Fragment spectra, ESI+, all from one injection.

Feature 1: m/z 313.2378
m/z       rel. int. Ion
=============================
277.2172  100       C18H29O2+
95.0863   90        C7H11+
137.0966  81        C9H13O+
121.1018  80        C9H13+
109.1018  76        C8H13+
81.0707   66        C6H9+
93.0706   60        C7H9+
125.0967  57        C8H13O+
67.0552   53        C5H7+
139.1122  51        C9H15O+
Annotation: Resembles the [M+H-H2O]+ spectrum of FA 18:2;O3 (m/z 311.2217); the precursor differs by +H2. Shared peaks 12, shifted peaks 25. That gives C18H33O4+. Reads as two more hydrogens (a reduced form). The formula is firmer than the structure. RT 16.9 min.

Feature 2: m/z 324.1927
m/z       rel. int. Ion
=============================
278.1872  100       C15H24N3O2+
324.1928  99        C16H26N3O4+ (precursor)
193.0979  53        C10H13N2O2+
165.1028  9         C9H13N2O+
306.1817  7         C16H24N3O3+
279.1908  4
211.1086  3
123.0810  3
Annotation: Ion C16H26N3O4+, likely [M+H]+ of C16H25N3O4; structure open. Estimated probability 0.98. RT 17.1 min.

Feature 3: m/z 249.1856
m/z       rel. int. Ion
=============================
59.0502   100       C3H7O+
57.0709   68        C4H9+
137.0602  42        C8H9O2+
175.1123  14        C12H15O+
161.0967  9         C11H13O+
93.0707   7         C7H9+
135.1173  6         C10H15+
115.1124  6         C7H15O+
119.0499  5         C8H7O+
249.1860  5         C16H25O2+ (precursor)
Annotation: Ion formula C16H25O2+; adduct and structure open. Estimated probability 0.99. RT 16.6 min.

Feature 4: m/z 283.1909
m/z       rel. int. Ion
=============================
89.0605   100
93.0706   66        C7H9+
135.1174  66        C10H15+
109.1019  65        C8H13+
95.0863   65        C7H11+
107.0863  48        C8H11+
81.0708   48        C6H9+
121.1018  47        C9H13+
69.0709   37        C5H9+
247.1701  36        C16H23O2+
Annotation: Ion C16H27O4+, likely [M+H]+ of C16H26O4; structure open. Estimated probability 0.96. RT 16.8 min.

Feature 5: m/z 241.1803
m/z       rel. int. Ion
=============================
95.0863   100       C7H11+
121.1018  90        C9H13+
81.0707   83        C6H9+
225.0434  76
109.1020  72        C8H13+
123.1174  68        C9H15+
223.1705  67        C14H23O2+
107.0861  59        C8H11+
83.0864   54        C6H11+
181.1593  52
Annotation: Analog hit: 8-hydroxy-8-(3-octyloxiran-2-yl)octanoic acid | CCCCCCCCC1OC1C(O)CCCCCCC(=O)O | [M+H-H2O]+ | delta -56.0626 | -C4H8. 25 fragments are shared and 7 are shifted. That gives C14H25O3+. The scaffold is a hypothesis. RT 17.1 min.

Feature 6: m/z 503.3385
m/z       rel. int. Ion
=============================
95.0863   100       C7H11+
187.1488  95        C14H19+
173.1330  89        C13H17+
161.1329  87        C12H17+
201.1647  84        C15H21+
109.1018  82        C8H13+
233.1544  81
175.1488  80        C13H19+
159.1174  76        C12H15+
121.1017  72        C9H13+
Annotation: C30H46O6, [M+H]+: ilexgeninA or an isomer (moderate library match). C(=O)(O)C1(C)C(O)CCC2(C)C1CCC1(C)C2CC=C2C3C(C(=O)O)(CCC(C)C3(C)O)CCC21C. RT 16.7 min.

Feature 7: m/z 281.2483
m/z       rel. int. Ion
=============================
95.0863   100       C7H11+
69.0708   88        C5H9+
57.0709   87        C4H9+
97.1019   86        C7H13+
81.0707   80        C6H9+
83.0863   78        C6H11+
109.1019  75        C8H13+
121.1017  50        C9H13+
147.1173  46        C11H15+
133.1016  43        C10H13+
Annotation: Ion formula C18H33O2+; adduct and structure open. Class: Fatty Acyls. Estimated probability 1.00. RT 16.9 min.

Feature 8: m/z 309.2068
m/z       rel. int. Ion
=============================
123.0809  100       C8H11O+
121.1018  91        C9H13+
291.1966  83        C18H27O3+
163.1123  80        C11H15O+
95.0863   62        C7H11+
109.1018  60        C8H13+
81.0707   58        C6H9+
107.0861  54        C8H11+
93.0707   51        C7H9+
191.1073  51
Annotation: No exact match. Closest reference: FA 18:2;O3 ([M+H-2H2O]+ 293.2111), shifted by +15.9949 (+O). 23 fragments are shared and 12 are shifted. That gives C18H29O4+. The scaffold is a hypothesis. RT 17.0 min.

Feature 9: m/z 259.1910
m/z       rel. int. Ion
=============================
155.1436  100       C10H19O+
163.1487  84        C12H19+
81.0707   69        C6H9+
95.0863   57        C7H11+
71.0865   44        C5H11+
121.1018  39        C9H13+
137.1330  34        C10H17+
181.1594  34        C12H21O+
93.0707   33        C7H9+
57.0710   27        C4H9+
Annotation: Ion C14H27O4+, likely [M+H]+ of C14H26O4; structure open. Estimated probability 0.96. RT 16.9 min.
Possible structures for C14H26O4 [M+H]+ (probability): CCCCCCCCCC(=O)CC(O)CC(=O)O (in silico), p=0.17 | something else, p=0.83

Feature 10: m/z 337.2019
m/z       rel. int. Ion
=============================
163.0759  100       C10H11O2+
319.1917  64        C19H27O4+
301.1814  53        C19H25O3+
165.0916  30        C10H13O2+
283.1708  14        C19H23O2+
139.1123  13        C9H15O+
151.0759  12        C9H11O2+
203.1076  11        C13H15O2+
135.0809  8         C9H11O+
107.0863  8         C8H11+
Annotation: Ion formula C19H29O5+; adduct and structure open. Estimated probability 1.00. RT 16.4 min.

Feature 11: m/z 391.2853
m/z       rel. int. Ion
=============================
355.2641  100       C24H35O2+
327.2693  31        C23H35O+
337.2536  30        C24H33O+
309.2586  30        C23H33+
149.0238  20
159.1174  17        C12H15+
161.1330  16        C12H17+
215.1802  16        C16H23+
147.1173  15        C11H15+
373.2743  15        C24H37O3+
Annotation: [M+H]+ of 12-Ketolithocholic acid (C24H38O4); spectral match. CC(CCC(=O)O)C1CCC2C3CCC4CC(O)CCC4(C)C3CC(=O)C12C. RT 17.3 min.

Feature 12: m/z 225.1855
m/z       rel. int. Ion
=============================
123.1175  100       C9H15+
95.0863   68        C7H11+
109.1018  62        C8H13+
189.1646  60        C14H21+
99.0449   52        C5H7O2+
149.1329  49        C11H17+
107.0862  48        C8H11+
147.1172  44        C11H15+
207.1753  44        C14H23O+
123.0811  43        C8H11O+
Annotation: Ion formula C14H25O2+; adduct and structure open. Estimated probability 1.00. RT 16.4 min.

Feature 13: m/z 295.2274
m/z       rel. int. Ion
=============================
277.2171  100       C18H29O2+
81.0707   78        C6H9+
151.1122  77        C10H15O+
99.0812   67        C6H11O+
71.0865   62        C5H11+
121.1018  61        C9H13+
67.0552   59        C5H7+
95.0863   58        C7H11+
109.1018  51        C8H13+
93.0706   50        C7H9+
Annotation: Ion formula C18H31O3+; adduct and structure open. Estimated probability 1.00. RT 16.6 min.

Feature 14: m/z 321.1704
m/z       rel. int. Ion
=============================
167.0708  100       C9H11O3+
205.0867  67        C12H13O3+
285.1497  40        C18H21O3+
303.1602  26        C18H23O4+
275.1652  24        C17H23O3+
109.1019  23        C8H13+
109.0655  22        C7H9O+
95.0499   20        C6H7O+
191.0709  19        C11H11O3+
257.1543  16        C17H21O2+
Annotation: Ion formula C18H25O5+; adduct and structure open. Estimated probability 0.93. RT 16.4 min.

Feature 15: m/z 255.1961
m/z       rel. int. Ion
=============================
137.0966  100       C9H13O+
159.1174  52        C12H15+
121.1018  41        C9H13+
177.1281  34        C12H17O+
197.1180  28        C11H17O3+
95.0863   23        C7H11+
109.1019  20        C8H13+
135.1174  19        C10H15+
237.1856  18        C15H25O2+
123.0811  18        C8H11O+
Annotation: Ion formula C15H27O3+; adduct and structure open. Estimated probability 1.00. RT 17.5 min.

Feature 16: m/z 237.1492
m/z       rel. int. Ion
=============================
95.0863   100       C7H11+
109.1018  66        C8H13+
177.1280  55        C12H17O+
81.0708   51        C6H9+
107.0861  41        C8H11+
219.1388  35        C14H19O2+
191.1438  34        C13H19O+
137.0966  30        C9H13O+
237.1500  28        C14H21O3+ (precursor)
121.1019  28        C9H13+
Annotation: Ion formula C14H21O3+; adduct and structure open. Estimated probability 1.00. RT 17.5 min.

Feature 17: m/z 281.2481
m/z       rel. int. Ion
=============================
95.0863   100       C7H11+
81.0707   62        C6H9+
109.1018  57        C8H13+
123.0809  46        C8H11O+
83.0865   40        C6H11+
57.0709   39        C4H9+
67.0552   36        C5H7+
69.0708   32        C5H9+
97.1018   31        C7H13+
121.1016  31        C9H13+
Annotation: Ion formula C18H33O2+; adduct and structure open. Estimated probability 1.00. RT 17.5 min.

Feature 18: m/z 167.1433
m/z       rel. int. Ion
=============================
167.1437  100       C11H19O+ (precursor)
123.1175  60        C9H15+
107.0862  56        C8H11+
85.0657   51        C5H9O+
121.1018  42        C9H13+
149.0454  32
149.1330  32        C11H17+
121.0653  25
93.0706   25        C7H9+
84.9605   23
Annotation: Ion formula C11H19O+; adduct and structure open. Estimated probability 1.00. RT 16.7 min.

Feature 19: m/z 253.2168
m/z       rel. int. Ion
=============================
83.0864   100       C6H11+
69.0709   85        C5H9+
161.1331  49
95.0863   49        C7H11+
81.0708   45        C6H9+
97.1019   36        C7H13+
57.0709   36        C4H9+
109.1019  36        C8H13+
107.0863  33        C8H11+
179.1438  30        C12H19O+
Annotation: Ion formula C16H29O2+; adduct and structure open. Estimated probability 1.00. RT 17.2 min.

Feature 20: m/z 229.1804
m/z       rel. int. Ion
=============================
135.1174  100       C10H15+
175.1488  44        C13H19+
133.1017  19        C10H13+
119.0861  17        C9H11+
95.0863   14        C7H11+
105.0706  13        C8H9+
109.1019  13        C8H13+
81.0708   10        C6H9+
107.0862  10        C8H11+
147.1173  8         C11H15+
Annotation: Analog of 12-Hydroxy lauric acid (O=C(O)CCCCCCCCCCCO); mass difference +12.0000, +C. 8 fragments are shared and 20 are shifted. Ion C13H25O3+, neutral C13H24O3. Treat the relationship as a lead only. RT 16.7 min.

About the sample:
Species: Mus musculus
MS platform: Q-Exactive
Study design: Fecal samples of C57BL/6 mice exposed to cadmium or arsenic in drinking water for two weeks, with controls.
Time: 2 weeks exposure
Strain: C57BL/6
Medium: drinking water
Material: feces
Method: nanoLC Q-Exactive positive DDA
Title: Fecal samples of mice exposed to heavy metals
